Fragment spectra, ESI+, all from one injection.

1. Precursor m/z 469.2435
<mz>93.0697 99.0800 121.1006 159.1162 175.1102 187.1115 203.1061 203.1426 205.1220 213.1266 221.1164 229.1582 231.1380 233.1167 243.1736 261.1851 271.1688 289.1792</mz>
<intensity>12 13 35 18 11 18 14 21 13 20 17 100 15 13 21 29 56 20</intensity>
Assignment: Composition C24H37O9+; not identified further. It comes off at 10.9 min.
Peaks: 289.1792 = C18H25O3+; 271.1688 = C18H23O2+; 243.1736 = C17H23O+; 233.1167 = C14H17O3+; 231.1380 = C15H19O2+; 229.1582 = C16H21O+; 221.1164 = C13H17O3+; 213.1266 = C15H17O+; 205.1220 = C13H17O2+; 203.1426 = C14H19O+; 203.1061 = C13H15O2+; 187.1115 = C13H15O+; 175.1102 = C12H15O+; 159.1162 = C12H15+; 121.1006 = C9H13+; 99.0800 = C6H11O+; 93.0697 = C7H9+

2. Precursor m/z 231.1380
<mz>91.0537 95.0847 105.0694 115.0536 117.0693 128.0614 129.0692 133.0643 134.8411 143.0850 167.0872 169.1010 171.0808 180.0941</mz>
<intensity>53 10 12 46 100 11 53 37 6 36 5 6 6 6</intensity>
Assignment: Composition C15H19O2+; not identified further. It comes off at 11.0 min.
Peaks: 171.0808 = C12H11O+; 169.1010 = C13H13+; 143.0850 = C11H11+; 133.0643 = C9H9O+; 129.0692 = C10H9+; 128.0614 = C10H8+•; 117.0693 = C9H9+; 115.0536 = C9H7+; 105.0694 = C8H9+; 95.0847 = C7H11+; 91.0537 = C7H7+

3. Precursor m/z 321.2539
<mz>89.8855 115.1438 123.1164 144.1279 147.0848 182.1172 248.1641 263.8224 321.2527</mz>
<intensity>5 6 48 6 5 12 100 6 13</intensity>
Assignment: Ion C19H33N2O2+, likely [M+H]+ of C19H32N2O2; structure open. It comes off at 11.1 min.
Peaks: 321.2527 = C19H33N2O2+ (precursor); 248.1641 = C15H22NO2+; 182.1172 = C10H16NO2+; 123.1164 = C9H15+

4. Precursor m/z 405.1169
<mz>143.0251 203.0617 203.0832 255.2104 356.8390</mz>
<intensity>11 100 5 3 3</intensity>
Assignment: Unknown. It comes off at 11.2 min.

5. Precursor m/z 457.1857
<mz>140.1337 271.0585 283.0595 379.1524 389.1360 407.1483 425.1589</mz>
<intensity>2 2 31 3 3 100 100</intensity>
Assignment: Composition C25H29O8+; not identified further. It comes off at 11.3 min.
Peaks: 425.1589 = C24H25O7+; 407.1483 = C24H23O6+; 283.0595 = C16H11O5+

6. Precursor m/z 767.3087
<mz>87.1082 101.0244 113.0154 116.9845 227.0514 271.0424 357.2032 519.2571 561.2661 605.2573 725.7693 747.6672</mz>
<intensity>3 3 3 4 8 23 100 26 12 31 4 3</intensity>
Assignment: Ion C35H52NaO17+, likely [M+Na]+ of C35H52O17; structure open. It comes off at 11.3 min.
Peaks: 605.2573 = C31H41O12+; 519.2571 = C28H39O9+; 357.2032 = C20H30NaO4+; 271.0424 = C9H12NaO8+; 227.0514 = C8H12NaO6+

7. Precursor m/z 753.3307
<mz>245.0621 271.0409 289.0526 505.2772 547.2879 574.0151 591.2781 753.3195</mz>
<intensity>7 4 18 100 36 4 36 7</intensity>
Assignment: Ion C35H54NaO16+, likely [M+Na]+ of C35H54O16; structure open. It comes off at 11.4 min.
Peaks: 753.3195 = C35H54NaO16+ (precursor); 591.2781 = C31H43O11+; 547.2879 = C30H43O9+; 505.2772 = C28H41O8+; 289.0526 = C9H14NaO9+; 271.0409 = C9H12NaO8+; 245.0621 = C8H14NaO7+

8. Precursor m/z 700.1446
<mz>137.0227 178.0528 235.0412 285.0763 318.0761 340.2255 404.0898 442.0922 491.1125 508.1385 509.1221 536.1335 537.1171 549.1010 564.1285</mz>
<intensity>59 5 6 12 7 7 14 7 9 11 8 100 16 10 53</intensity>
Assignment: Formula only (level 4): C25H28F3N3O17, [M+H]+. It comes off at 11.4 min.
Peaks: 404.0898 = C12H17F3N3O9+; 137.0227 = C7H5O3+

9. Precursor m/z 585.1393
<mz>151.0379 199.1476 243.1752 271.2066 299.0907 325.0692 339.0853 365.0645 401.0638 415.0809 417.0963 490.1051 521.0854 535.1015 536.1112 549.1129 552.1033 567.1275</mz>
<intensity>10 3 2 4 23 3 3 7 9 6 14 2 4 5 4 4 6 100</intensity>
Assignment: Ion C32H25O11+, likely [M+H]+ of C32H24O11; structure open. It comes off at 11.4 min.
Peaks: 567.1275 = C32H23O10+; 535.1015 = C31H19O9+; 417.0963 = C24H17O7+; 415.0809 = C24H15O7+; 401.0638 = C23H13O7+; 365.0645 = C20H13O7+; 299.0907 = C17H15O5+; 151.0379 = C8H7O3+

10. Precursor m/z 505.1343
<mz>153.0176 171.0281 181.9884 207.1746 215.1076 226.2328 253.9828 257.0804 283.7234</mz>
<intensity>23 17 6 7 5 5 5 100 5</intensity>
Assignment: Ion C24H25O12+, likely [M+H]+ of C24H24O12; structure open. It comes off at 11.4 min.
Ranked candidates for C24H24O12 [M+H]+: O=C(O)CC(=O)OCC1OC(Oc2cc(O)c3c(c2)OC(c2ccccc2)CC3=O)C(O)C(O)C1O (in silico), p=0.21; other, p=0.79
Peaks: 257.0804 = C15H13O4+; 171.0281 = C7H7O5+; 153.0176 = C7H5O4+

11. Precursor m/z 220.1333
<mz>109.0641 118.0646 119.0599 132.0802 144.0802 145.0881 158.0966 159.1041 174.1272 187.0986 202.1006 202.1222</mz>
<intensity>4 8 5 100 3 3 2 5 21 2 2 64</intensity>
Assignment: Ion C13H18NO2+, likely [M+H]+ of C13H17NO2; structure open. It comes off at 11.5 min.
Peaks: 202.1222 = C13H16NO+; 174.1272 = C12H16N+; 132.0802 = C9H10N+; 118.0646 = C8H8N+; 109.0641 = C7H9O+

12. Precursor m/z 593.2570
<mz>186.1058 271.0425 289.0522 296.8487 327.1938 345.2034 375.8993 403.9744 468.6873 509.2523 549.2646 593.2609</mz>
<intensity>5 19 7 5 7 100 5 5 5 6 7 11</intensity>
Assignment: Ion C28H42NaO12+, likely [M+Na]+ of C28H42O12; structure open. It comes off at 11.5 min.
Peaks: 593.2609 = C28H42NaO12+ (precursor); 549.2646 = C27H42NaO10+; 345.2034 = C19H30NaO4+; 327.1938 = C21H27O3+; 289.0522 = C9H14NaO9+

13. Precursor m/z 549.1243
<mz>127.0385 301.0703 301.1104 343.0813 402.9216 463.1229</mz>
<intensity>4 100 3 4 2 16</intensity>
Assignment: Composition C25H25O14+; not identified further. It comes off at 11.6 min.
Peaks: 463.1229 = C22H23O11+; 301.0703 = C16H13O6+; 127.0385 = C6H7O3+

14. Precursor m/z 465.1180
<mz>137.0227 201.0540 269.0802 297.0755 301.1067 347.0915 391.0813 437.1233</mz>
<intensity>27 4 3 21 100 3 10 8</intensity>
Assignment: Unassigned. It comes off at 11.7 min.

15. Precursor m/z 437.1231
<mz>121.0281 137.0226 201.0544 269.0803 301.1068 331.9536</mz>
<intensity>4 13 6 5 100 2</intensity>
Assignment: Level 4: C24H20O8 | [M+H]+. It comes off at 11.7 min.
Peaks: 301.1068 = C17H17O5+; 269.0803 = C16H13O4+; 201.0544 = C12H9O3+; 137.0226 = C7H5O3+; 121.0281 = C7H5O2+

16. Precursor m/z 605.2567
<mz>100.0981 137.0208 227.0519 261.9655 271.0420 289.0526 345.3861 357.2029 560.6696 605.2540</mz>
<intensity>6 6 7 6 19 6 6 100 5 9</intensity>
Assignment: Ion C29H42NaO12+, likely [M+Na]+ of C29H42O12; structure open. Class: Prenol lipids. It comes off at 11.8 min.
Peaks: 605.2540 = C29H42NaO12+ (precursor); 357.2029 = C20H30NaO4+; 289.0526 = C9H14NaO9+; 271.0420 = C9H12NaO8+; 227.0519 = C8H12NaO6+; 137.0208 = C5H6NaO3+

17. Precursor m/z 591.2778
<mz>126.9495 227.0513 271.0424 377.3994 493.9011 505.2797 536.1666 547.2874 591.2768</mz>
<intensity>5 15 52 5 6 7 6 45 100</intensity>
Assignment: Ion C29H44NaO11+, likely [M+Na]+ of C29H44O11; structure open. It comes off at 12.3 min.
Peaks: 591.2768 = C29H44NaO11+ (precursor); 547.2874 = C28H44NaO9+; 271.0424 = C9H12NaO8+; 227.0513 = C8H12NaO6+

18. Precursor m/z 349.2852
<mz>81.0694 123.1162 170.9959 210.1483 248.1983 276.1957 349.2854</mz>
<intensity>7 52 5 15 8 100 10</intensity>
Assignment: Ion C21H37N2O2+, likely [M+H]+ of C21H36N2O2; structure open. It comes off at 12.4 min.
Peaks: 349.2854 = C21H37N2O2+ (precursor); 276.1957 = C17H26NO2+; 210.1483 = C12H20NO2+; 123.1162 = C9H15+; 81.0694 = C6H9+

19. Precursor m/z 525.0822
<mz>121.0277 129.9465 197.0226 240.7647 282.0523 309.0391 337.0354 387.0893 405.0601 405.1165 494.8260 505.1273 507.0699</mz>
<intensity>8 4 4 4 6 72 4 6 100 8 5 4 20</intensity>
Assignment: Ion C29H17O10+, likely [M+H]+ of C29H16O10; structure open. It comes off at 12.5 min.
Ranked candidates for C29H16O10 [M+H]+: Cc1cc(O)c2c(c1)C(=O)c1c(c(O)cc(O)c1-c1c(O)cc(O)c3c1C(=O)c1cccc(O)c1C3=O)C2=O (in silico), p=0.10; Cc1cc(O)c2c(c1)C(=O)c1cc(O)c(-c3c(O)cc4c(c3O)C(=O)c3c(O)cccc3C4=O)c(O)c1C2=O (in silico), p=0.08; other, p=0.82
Peaks: 507.0699 = C29H15O9+; 405.0601 = C22H13O8+; 309.0391 = C17H9O6+; 121.0277 = C7H5O2+

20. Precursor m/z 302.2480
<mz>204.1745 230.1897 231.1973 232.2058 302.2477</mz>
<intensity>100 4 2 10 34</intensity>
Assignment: Composition C20H32NO+; not identified further. It comes off at 12.5 min.
Peaks: 302.2477 = C20H32NO+ (precursor); 232.2058 = C16H26N+; 204.1745 = C14H22N+

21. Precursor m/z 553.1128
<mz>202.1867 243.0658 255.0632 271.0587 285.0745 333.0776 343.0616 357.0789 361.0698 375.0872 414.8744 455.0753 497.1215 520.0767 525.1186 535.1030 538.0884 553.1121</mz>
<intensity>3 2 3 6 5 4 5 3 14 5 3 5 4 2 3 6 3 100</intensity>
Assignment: Precursor ion composition C22H15F2N10O6+; no structure assigned. It comes off at 12.6 min.
Peaks: 553.1121 = C22H15F2N10O6+ (precursor); 538.0884 = C21H12F2N10O6+•; 535.1030 = C22H13F2N10O5+; 525.1186 = C21H15F2N10O5+; 520.0767 = C21H10F2N10O5+•; 497.1215 = C20H15F2N10O4+

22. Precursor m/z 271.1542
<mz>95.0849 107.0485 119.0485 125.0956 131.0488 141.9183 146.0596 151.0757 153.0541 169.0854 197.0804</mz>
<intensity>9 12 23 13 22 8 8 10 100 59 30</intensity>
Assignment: Ion C14H23O5+, likely [M+H]+ of C14H22O5; structure open. It comes off at 12.7 min.
Peaks: 197.0804 = C10H13O4+; 169.0854 = C9H13O3+; 153.0541 = C8H9O3+; 151.0757 = C9H11O2+; 131.0488 = C9H7O+; 125.0956 = C8H13O+; 119.0485 = C8H7O+; 107.0485 = C7H7O+; 95.0849 = C7H11+

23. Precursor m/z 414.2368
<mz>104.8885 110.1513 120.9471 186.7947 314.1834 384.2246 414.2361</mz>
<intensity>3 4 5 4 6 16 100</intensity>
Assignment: Ion C21H33N3NaO4+, likely [M+Na]+ of C21H33N3O4; structure open. Another ion of the same compound would help confirm this. It comes off at 12.8 min.
Peaks: 414.2361 = C21H33N3NaO4+ (precursor); 384.2246 = C20H31N3NaO3+; 314.1834 = C16H25N3NaO2+

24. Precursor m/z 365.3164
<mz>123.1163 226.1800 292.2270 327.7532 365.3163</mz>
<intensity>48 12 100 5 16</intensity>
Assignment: Ion C22H41N2O2+, likely [M+H]+ of C22H40N2O2; structure open. It comes off at 12.8 min.
Ranked candidates for C22H40N2O2 [M+H]+: CCC(C)(CC)C1C(=O)N(C2CC(C)(C)NC(C)(C)C2)C(=O)C1C(C)C, p=0.06; CCCCCCCCCC1CC(=O)N(C2CC(C)(C)NC(C)(C)C2)C1=O (in silico), p=0.04; other, p=0.90
Peaks: 365.3163 = C22H41N2O2+ (precursor); 292.2270 = C18H30NO2+; 226.1800 = C13H24NO2+; 123.1163 = C9H15+

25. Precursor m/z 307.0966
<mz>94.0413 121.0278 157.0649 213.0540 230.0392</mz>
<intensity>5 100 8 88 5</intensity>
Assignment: Ion C19H15O4+, likely [M+H]+ of C19H14O4; structure open. Class: Benzene and substituted derivatives. It comes off at 12.8 min.
Ranked candidates for C19H14O4 [M+H]+: O=C(c1ccc(O)cc1)c1ccc(O)cc1-c1ccc(O)cc1, p=0.11; [4-(4-hydroxyphenoxy)phenyl]-(4-hydroxyphenyl)methanone, O=C(c1ccc(O)cc1)c1ccc(Oc2ccc(O)cc2)cc1, p=0.04; O=C(c1ccc(O)cc1)c1ccc(O)c(-c2ccc(O)cc2)c1, p=0.03; other, p=0.82
Peaks: 213.0540 = C13H9O3+; 157.0649 = C11H9O+; 121.0278 = C7H5O2+

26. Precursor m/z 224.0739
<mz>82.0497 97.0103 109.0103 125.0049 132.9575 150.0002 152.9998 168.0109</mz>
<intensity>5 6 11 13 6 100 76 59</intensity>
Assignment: Ion C11H14NO2S+, likely [M+H]+ of C11H13NO2S; structure open. Class: Benzothiazoles. It comes off at 13.0 min.
Ranked candidates for C11H13NO2S [M+H]+: 2-butyl-1-oxo-1,2-benzothiazol-3-one, CCCCN1C(=O)c2ccccc2S1=O, p=0.20; 2-tert-butyl-1-oxo-1,2-benzothiazol-3-one, CC(C)(C)N1C(=O)c2ccccc2S1=O, p=0.05; other, p=0.75
Peaks: 168.0109 = C7H6NO2S+; 152.9998 = C7H5O2S+; 150.0002 = C7H4NOS+; 125.0049 = C6H5OS+; 109.0103 = C6H5S+; 97.0103 = C5H5S+

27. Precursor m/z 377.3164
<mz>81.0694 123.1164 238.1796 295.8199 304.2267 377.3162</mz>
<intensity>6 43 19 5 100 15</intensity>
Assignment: Ion C23H41N2O2+, likely [M+H]+ of C23H40N2O2; structure open. It comes off at 13.4 min.
Peaks: 377.3162 = C23H41N2O2+ (precursor); 304.2267 = C19H30NO2+; 238.1796 = C14H24NO2+; 123.1164 = C9H15+; 81.0694 = C6H9+

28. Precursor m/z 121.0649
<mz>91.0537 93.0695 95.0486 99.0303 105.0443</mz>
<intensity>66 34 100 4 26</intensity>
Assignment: Composition C8H9O+; not identified further. Class: Benzene and substituted derivatives. May be an in-source fragment. It comes off at 13.6 min.
Peaks: 95.0486 = C6H7O+; 93.0695 = C7H9+; 91.0537 = C7H7+

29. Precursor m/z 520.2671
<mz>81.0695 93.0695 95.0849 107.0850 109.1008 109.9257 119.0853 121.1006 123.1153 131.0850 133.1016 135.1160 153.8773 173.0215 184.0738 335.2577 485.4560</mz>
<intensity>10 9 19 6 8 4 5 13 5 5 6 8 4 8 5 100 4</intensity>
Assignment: Composition C24H43NO9P+; not identified further. Class: Glycerophospholipids. It comes off at 14.4 min.
Peaks: 335.2577 = C21H35O3+; 135.1160 = C10H15+; 133.1016 = C10H13+; 131.0850 = C10H11+; 121.1006 = C9H13+; 119.0853 = C9H11+; 109.1008 = C8H13+; 107.0850 = C8H11+; 95.0849 = C7H11+; 93.0695 = C7H9+; 81.0695 = C6H9+

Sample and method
Organism or sample type: Sorghum bicolor
Acquired on: Orbitrap Fusion
Preparation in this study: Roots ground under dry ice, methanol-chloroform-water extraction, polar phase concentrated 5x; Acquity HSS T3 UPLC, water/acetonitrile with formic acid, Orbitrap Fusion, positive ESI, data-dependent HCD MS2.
Sample metadata: strain: accession PI29; material: root; method: HSS T3 reversed-phase LC, positive ESI, Orbitrap Fusion
Dataset: Sorghum Root Metabolomics
